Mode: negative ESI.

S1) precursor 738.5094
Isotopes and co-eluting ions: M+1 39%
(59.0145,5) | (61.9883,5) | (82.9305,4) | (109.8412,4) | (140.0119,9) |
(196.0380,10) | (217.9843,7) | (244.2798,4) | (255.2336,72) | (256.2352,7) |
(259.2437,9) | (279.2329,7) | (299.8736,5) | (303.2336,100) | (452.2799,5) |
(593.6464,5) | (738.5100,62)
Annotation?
Lipid: PE 16:0_20:4 (C41H74NO8P, [M-H]-). Chain lengths come from the fragments; sn-positions and double-bond positions are open. tR 644 s. Collision energy 28.
Peak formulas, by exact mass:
- m/z 738.5100 precursor
- m/z 452.2799 C21H43NO7P-
- m/z 303.2336 C20H31O2-
- m/z 279.2329 C18H31O2-
- m/z 259.2437 C19H31-
- m/z 255.2336 C16H31O2-
- m/z 196.0380 C5H11NO5P-
- m/z 140.0119 C2H7NO4P-
- m/z 59.0145 C2H3O2-

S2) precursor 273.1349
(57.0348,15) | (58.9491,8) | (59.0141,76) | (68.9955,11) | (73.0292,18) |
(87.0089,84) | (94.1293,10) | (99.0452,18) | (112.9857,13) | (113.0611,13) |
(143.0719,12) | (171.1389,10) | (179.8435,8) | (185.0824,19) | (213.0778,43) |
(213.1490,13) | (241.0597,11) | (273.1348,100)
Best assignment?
The ion is C13H21O6-. tR 640 s. Collision energy 28.
Peak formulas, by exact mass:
- m/z 273.1348 precursor
- m/z 213.0778 C10H13O5- loss of C3H8O
- m/z 185.0824 C9H13O4- loss of C4H8O2
- m/z 171.1389 C10H19O2- loss of C3H2O4
- m/z 143.0719 C7H11O3- loss of C6H10O3
- m/z 113.0611 C6H9O2- loss of C7H12O4
- m/z 99.0452 C5H7O2- loss of C8H14O4
- m/z 87.0089 C3H3O3- loss of C10H18O3
- m/z 73.0292 C3H5O2-
- m/z 59.0141 C2H3O2-
- m/z 57.0348 C3H5O-

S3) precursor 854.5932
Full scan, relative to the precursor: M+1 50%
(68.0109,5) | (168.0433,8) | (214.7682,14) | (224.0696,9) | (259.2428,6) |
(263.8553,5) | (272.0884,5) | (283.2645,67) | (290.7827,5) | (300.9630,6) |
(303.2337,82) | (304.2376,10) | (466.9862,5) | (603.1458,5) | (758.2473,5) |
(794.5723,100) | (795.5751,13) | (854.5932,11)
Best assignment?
Head-group and chain ions give phosphatidylcholine: PC 18:0_20:4, C46H84NO8P, [M+HCOO]-. tR 642 s. Collision energy 28.
Peak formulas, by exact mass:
- m/z 854.5932 precursor
- m/z 794.5723 C45H81NO8P- loss of C2H4O2
- m/z 303.2337 C20H31O2-
- m/z 283.2645 C18H35O2-
- m/z 259.2428 C19H31-
- m/z 224.0696 C7H15NO5P-
- m/z 168.0433 C4H11NO4P-

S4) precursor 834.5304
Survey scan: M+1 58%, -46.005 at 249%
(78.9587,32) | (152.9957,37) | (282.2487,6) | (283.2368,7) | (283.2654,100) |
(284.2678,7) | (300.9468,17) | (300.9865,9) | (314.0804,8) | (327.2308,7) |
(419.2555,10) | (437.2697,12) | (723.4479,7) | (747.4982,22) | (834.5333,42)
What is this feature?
The ion is C46H77NO10P-. Likely class: Glycerophospholipids. tR 638 s. Collision energy 28.
Peak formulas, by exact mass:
- m/z 834.5333 precursor
- m/z 747.4982 C43H72O8P- loss of C3H5NO2
- m/z 327.2308 C15H36O5P-
- m/z 314.0804 C13H17NO6P-
- m/z 283.2654 C18H35O2-
- m/z 152.9957 C3H6O5P-
- m/z 78.9587 O3P-

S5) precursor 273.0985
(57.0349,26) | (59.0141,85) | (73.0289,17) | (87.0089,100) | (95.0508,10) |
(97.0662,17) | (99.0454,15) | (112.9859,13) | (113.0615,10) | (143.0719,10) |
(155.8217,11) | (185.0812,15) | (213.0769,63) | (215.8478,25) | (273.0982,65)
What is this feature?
The ion is C12H17O7-. tR 645 s. Collision energy 28.
Peak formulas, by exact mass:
- m/z 273.0982 precursor
- m/z 213.0769 C10H13O5- loss of C2H4O2
- m/z 143.0719 C7H11O3- loss of C5H6O4
- m/z 113.0615 C6H9O2- loss of C6H8O5
- m/z 99.0454 C5H7O2- loss of C7H10O5
- m/z 97.0662 C6H9O- loss of C6H8O6
- m/z 95.0508 C6H7O- loss of C6H10O6
- m/z 87.0089 C3H3O3- loss of C9H14O4
- m/z 73.0289 C3H5O2-
- m/z 59.0141 C2H3O2-
- m/z 57.0349 C3H5O-

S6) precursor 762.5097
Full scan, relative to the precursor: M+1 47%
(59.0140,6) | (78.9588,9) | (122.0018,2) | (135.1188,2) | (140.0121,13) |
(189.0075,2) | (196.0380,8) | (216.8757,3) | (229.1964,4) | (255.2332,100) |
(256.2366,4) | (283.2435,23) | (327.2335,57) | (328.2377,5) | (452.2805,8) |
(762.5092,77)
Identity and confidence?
Lipid: PE 16:0_22:6 (C43H74NO8P, [M-H]-). tR 642 s. Collision energy 28.
Peak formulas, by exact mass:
- m/z 762.5092 precursor
- m/z 327.2335 C22H31O2-
- m/z 283.2435 C21H31-
- m/z 255.2332 C16H31O2-
- m/z 229.1964 C17H25-
- m/z 196.0380 C5H11NO5P-
- m/z 140.0121 C2H7NO4P-
- m/z 78.9588 O3P-
- m/z 59.0140 C2H3O2-

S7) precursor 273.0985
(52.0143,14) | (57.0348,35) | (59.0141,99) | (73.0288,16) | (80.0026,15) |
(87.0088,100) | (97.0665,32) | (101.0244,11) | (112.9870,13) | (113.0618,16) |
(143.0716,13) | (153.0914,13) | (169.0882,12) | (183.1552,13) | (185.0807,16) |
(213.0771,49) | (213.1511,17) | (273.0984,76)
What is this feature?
The ion is C12H17O7-. tR 635 s. Collision energy 28.
Peak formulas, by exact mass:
- m/z 273.0984 precursor
- m/z 213.0771 C10H13O5- loss of C2H4O2
- m/z 169.0882 C9H13O3- loss of C3H4O4
- m/z 153.0914 C9H13O2- loss of C3H4O5
- m/z 143.0716 C7H11O3- loss of C5H6O4
- m/z 113.0618 C6H9O2- loss of C6H8O5
- m/z 101.0244 C4H5O3- loss of C8H12O4
- m/z 97.0665 C6H9O- loss of C6H8O6
- m/z 87.0088 C3H3O3- loss of C9H14O4
- m/z 73.0288 C3H5O2-
- m/z 59.0141 C2H3O2-
- m/z 57.0348 C3H5O-

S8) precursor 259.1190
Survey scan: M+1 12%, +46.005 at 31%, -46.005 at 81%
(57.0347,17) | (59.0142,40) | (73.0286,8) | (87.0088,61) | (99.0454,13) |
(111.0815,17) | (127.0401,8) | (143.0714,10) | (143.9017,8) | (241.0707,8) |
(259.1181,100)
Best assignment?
The ion is C12H19O6-. tR 643 s. Collision energy 28.
Peak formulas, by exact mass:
- m/z 259.1181 precursor
- m/z 143.0714 C7H11O3- loss of C5H8O3
- m/z 127.0401 C6H7O3- loss of C6H12O3
- m/z 111.0815 C7H11O- loss of C5H8O5
- m/z 99.0454 C5H7O2- loss of C7H12O4
- m/z 87.0088 C3H3O3- loss of C9H16O3
- m/z 59.0142 C2H3O2-
- m/z 57.0347 C3H5O-

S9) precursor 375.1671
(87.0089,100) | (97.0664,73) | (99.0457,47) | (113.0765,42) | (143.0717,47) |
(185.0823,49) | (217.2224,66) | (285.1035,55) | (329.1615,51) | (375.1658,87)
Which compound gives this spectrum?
The ion is C17H27O9-. tR 644 s. Collision energy 28.
Peak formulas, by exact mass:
- m/z 375.1658 precursor
- m/z 329.1615 C16H25O7- loss of CH2O2
- m/z 185.0823 C9H13O4- loss of C8H14O5
- m/z 143.0717 C7H11O3-
- m/z 99.0457 C5H7O2-
- m/z 97.0664 C6H9O-
- m/z 87.0089 C3H3O3-

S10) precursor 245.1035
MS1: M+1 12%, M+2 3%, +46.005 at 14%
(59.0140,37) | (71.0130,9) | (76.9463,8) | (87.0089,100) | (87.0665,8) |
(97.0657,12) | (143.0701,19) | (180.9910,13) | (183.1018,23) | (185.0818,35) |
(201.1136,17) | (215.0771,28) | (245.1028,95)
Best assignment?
The ion is C11H17O6-. tR 640 s. Collision energy 28.
Peak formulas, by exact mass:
- m/z 245.1028 precursor
- m/z 201.1136 C10H17O4- loss of CO2
- m/z 185.0818 C9H13O4- loss of C2H4O2
- m/z 97.0657 C6H9O- loss of C5H8O5
- m/z 87.0089 C3H3O3- loss of C8H14O3
- m/z 71.0130 C3H3O2- loss of C8H14O4
- m/z 59.0140 C2H3O2- loss of C9H14O4

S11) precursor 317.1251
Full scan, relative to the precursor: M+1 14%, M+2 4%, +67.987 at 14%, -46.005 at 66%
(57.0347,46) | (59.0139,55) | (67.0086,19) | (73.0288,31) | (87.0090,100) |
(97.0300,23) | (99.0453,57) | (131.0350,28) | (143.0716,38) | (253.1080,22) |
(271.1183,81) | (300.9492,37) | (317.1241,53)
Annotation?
The ion is C14H21O8-. tR 646 s. Collision energy 28.
Peak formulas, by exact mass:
- m/z 317.1241 precursor
- m/z 271.1183 C13H19O6- loss of CH2O2
- m/z 253.1080 C13H17O5- loss of CH2O2 + H2O
- m/z 143.0716 C7H11O3- loss of C7H10O5
- m/z 131.0350 C5H7O4- loss of C9H14O4
- m/z 99.0453 C5H7O2-
- m/z 97.0300 C5H5O2-
- m/z 87.0090 C3H3O3-
- m/z 73.0288 C3H5O2-
- m/z 59.0139 C2H3O2-
- m/z 57.0347 C3H5O-

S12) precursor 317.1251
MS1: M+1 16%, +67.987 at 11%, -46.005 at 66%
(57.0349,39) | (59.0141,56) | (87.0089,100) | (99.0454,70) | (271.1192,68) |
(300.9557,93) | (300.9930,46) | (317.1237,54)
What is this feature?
The ion is C14H21O8-. tR 637 s. Collision energy 28.
Peak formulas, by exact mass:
- m/z 317.1237 precursor
- m/z 271.1192 C13H19O6- loss of CH2O2
- m/z 99.0454 C5H7O2-
- m/z 87.0089 C3H3O3-
- m/z 59.0141 C2H3O2-
- m/z 57.0349 C3H5O-

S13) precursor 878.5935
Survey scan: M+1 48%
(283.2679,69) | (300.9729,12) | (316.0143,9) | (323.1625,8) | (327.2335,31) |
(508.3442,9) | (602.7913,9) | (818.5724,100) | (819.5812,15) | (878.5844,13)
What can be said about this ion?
C49H85NO10P-; most likely C48H84NO8P as [M+HCOO]-. No structure assigned. tR 646 s. Collision energy 28.
Peak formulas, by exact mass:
- m/z 878.5844 precursor
- m/z 819.5812 C47H82NO8P-•
- m/z 818.5724 C47H81NO8P- loss of C2H4O2
- m/z 508.3442 C32H46NO4-
- m/z 327.2335 C22H31O2-
- m/z 323.1625 C14H28O6P-

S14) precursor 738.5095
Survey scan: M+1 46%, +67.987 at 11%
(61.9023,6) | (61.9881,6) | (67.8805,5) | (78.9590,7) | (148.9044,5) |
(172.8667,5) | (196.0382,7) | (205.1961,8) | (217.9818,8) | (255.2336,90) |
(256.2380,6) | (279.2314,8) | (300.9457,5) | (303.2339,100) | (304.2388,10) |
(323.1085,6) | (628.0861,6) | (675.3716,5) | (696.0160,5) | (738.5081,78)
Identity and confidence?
Level 3: PE 16:0_20:4 | C41H74NO8P | [M-H]-. Double-bond positions are not determined. tR 636 s. Collision energy 28.
Peak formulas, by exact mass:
- m/z 738.5081 precursor
- m/z 303.2339 C20H31O2-
- m/z 255.2336 C16H31O2-
- m/z 205.1961 C15H25-
- m/z 196.0382 C5H11NO5P-
- m/z 78.9590 O3P-

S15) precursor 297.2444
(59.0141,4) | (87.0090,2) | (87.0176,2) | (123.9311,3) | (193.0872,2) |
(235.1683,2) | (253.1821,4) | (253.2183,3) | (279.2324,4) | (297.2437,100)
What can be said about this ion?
The ion is C18H33O3-. tR 635 s. Collision energy 28.
Peak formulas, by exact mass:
- m/z 297.2437 precursor
- m/z 279.2324 C18H31O2- loss of H2O
- m/z 253.2183 C16H29O2- loss of C2H4O
- m/z 253.1821 C15H25O3- loss of C3H8
- m/z 87.0090 C3H3O3-
- m/z 59.0141 C2H3O2-

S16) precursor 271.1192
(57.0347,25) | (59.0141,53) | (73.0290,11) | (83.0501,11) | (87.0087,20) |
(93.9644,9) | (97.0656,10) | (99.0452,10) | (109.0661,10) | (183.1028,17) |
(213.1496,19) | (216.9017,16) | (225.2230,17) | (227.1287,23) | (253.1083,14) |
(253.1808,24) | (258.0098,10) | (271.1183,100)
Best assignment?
The ion is C13H19O6-. tR 645 s. Collision energy 28.
Peak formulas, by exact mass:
- m/z 271.1183 precursor
- m/z 253.1083 C13H17O5- loss of H2O
- m/z 227.1287 C12H19O4- loss of CO2
- m/z 183.1028 C10H15O3- loss of C3H4O3
- m/z 109.0661 C7H9O- loss of C6H10O5
- m/z 99.0452 C5H7O2- loss of C8H12O4
- m/z 97.0656 C6H9O- loss of C7H10O5
- m/z 87.0087 C3H3O3- loss of C10H16O3
- m/z 83.0501 C5H7O- loss of C8H12O5
- m/z 73.0290 C3H5O2- loss of C10H14O4
- m/z 59.0141 C2H3O2-
- m/z 57.0347 C3H5O-

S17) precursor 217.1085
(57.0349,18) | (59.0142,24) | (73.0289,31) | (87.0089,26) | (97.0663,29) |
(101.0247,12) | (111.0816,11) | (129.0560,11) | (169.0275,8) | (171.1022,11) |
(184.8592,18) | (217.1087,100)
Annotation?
The ion is C10H17O5-. tR 640 s. Collision energy 28.
Peak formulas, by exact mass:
- m/z 217.1087 precursor
- m/z 171.1022 C9H15O3- loss of CH2O2
- m/z 129.0560 C6H9O3- loss of C4H8O2
- m/z 111.0816 C7H11O- loss of C3H6O4
- m/z 101.0247 C4H5O3- loss of C6H12O2
- m/z 97.0663 C6H9O- loss of C4H8O4
- m/z 87.0089 C3H3O3- loss of C7H14O2
- m/z 73.0289 C3H5O2- loss of C7H12O3
- m/z 59.0142 C2H3O2- loss of C8H14O3
- m/z 57.0349 C3H5O- loss of C7H12O4

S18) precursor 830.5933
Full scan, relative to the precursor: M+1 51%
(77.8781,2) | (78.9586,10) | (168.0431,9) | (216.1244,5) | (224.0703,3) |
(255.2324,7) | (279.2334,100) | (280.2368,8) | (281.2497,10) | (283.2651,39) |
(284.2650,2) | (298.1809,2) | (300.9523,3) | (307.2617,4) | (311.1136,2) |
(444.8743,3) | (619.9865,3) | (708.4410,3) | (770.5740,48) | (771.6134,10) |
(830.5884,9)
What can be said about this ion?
Fragments are those of a phosphatidylcholine. Mass fits PC 18:0_18:2, C44H84NO8P, as [M+HCOO]-. Chain lengths come from the fragments; sn-positions and double-bond positions are open. tR 643 s. Collision energy 28.
Peak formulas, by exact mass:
- m/z 830.5884 precursor
- m/z 770.5740 C43H81NO8P- loss of C2H4O2
- m/z 283.2651 C18H35O2-
- m/z 281.2497 C18H33O2-
- m/z 279.2334 C18H31O2-
- m/z 255.2324 C16H31O2-
- m/z 216.1244 C10H18NO4-
- m/z 168.0431 C4H11NO4P-
- m/z 78.9586 O3P-

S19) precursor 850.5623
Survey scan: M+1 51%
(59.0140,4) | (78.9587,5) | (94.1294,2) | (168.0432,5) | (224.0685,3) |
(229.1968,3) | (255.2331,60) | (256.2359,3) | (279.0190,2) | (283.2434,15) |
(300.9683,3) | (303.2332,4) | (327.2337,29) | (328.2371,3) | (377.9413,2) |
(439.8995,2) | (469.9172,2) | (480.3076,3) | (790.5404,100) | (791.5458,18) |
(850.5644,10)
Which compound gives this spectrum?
Level 3: PC 16:0_22:6 | C46H80NO8P | [M+HCOO]-. tR 638 s. Collision energy 28.
Peak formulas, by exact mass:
- m/z 850.5644 precursor
- m/z 790.5404 C45H77NO8P- loss of C2H4O2
- m/z 327.2337 C22H31O2-
- m/z 283.2434 C21H31-
- m/z 255.2331 C16H31O2-
- m/z 168.0432 C4H11NO4P-
- m/z 78.9587 O3P-

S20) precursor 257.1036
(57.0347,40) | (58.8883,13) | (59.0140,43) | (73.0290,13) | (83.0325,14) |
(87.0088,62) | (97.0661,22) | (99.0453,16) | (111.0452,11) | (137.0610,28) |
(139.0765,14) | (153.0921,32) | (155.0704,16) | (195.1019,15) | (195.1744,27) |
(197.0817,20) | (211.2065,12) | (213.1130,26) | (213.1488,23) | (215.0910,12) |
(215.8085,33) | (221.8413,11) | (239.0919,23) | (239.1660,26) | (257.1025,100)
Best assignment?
The ion is C12H17O6-. tR 645 s. Collision energy 28.
Peak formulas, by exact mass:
- m/z 257.1025 precursor
- m/z 239.0919 C12H15O5- loss of H2O
- m/z 213.1130 C11H17O4- loss of CO2
- m/z 197.0817 C10H13O4- loss of C2H4O2
- m/z 153.0921 C9H13O2- loss of C3H4O4
- m/z 139.0765 C8H11O2- loss of C4H6O4
- m/z 137.0610 C8H9O2- loss of C4H8O4
- m/z 111.0452 C6H7O2- loss of C6H10O4
- m/z 99.0453 C5H7O2- loss of C7H10O4
- m/z 97.0661 C6H9O- loss of C6H8O5
- m/z 87.0088 C3H3O3- loss of C9H14O3
- m/z 73.0290 C3H5O2- loss of C9H12O4
- m/z 59.0140 C2H3O2- loss of C10H14O4
- m/z 57.0347 C3H5O-

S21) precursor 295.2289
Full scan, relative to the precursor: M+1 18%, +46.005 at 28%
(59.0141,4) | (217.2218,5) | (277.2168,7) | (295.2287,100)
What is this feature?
The ion is C18H31O3-. tR 635 s. Collision energy 28.
Peak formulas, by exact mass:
- m/z 295.2287 precursor
- m/z 277.2168 C18H29O2- loss of H2O
- m/z 59.0141 C2H3O2-

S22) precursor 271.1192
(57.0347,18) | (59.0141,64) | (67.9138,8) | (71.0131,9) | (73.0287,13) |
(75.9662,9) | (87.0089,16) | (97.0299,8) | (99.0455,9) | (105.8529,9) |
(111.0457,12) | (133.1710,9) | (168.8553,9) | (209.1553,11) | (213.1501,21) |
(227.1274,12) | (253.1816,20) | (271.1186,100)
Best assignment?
The ion is C13H19O6-. This ion alone may not settle the call. tR 636 s. Collision energy 28.
Peak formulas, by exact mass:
- m/z 271.1186 precursor
- m/z 111.0457 C6H7O2- loss of C7H12O4
- m/z 99.0455 C5H7O2- loss of C8H12O4
- m/z 97.0299 C5H5O2- loss of C8H14O4
- m/z 87.0089 C3H3O3- loss of C10H16O3
- m/z 73.0287 C3H5O2- loss of C10H14O4
- m/z 71.0131 C3H3O2-
- m/z 59.0141 C2H3O2-
- m/z 57.0347 C3H5O-

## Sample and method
Organism or sample type: Mus musculus
Acquired on: Thermo Q Exactive HF hybrid Orbitrap
Preparation in this study: Liver homogenised in PBS, SPLASH internal standards, Bligh-Dyer extraction, resuspended in methanol:chloroform 9:1; Vanquish UHPLC with Q Exactive HF, data-dependent acquisition, positive and negative ESI.
Study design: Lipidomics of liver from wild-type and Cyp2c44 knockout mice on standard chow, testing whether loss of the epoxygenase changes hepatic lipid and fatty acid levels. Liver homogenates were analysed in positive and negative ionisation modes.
Material: liver
Medium: standard chow diet
Dataset: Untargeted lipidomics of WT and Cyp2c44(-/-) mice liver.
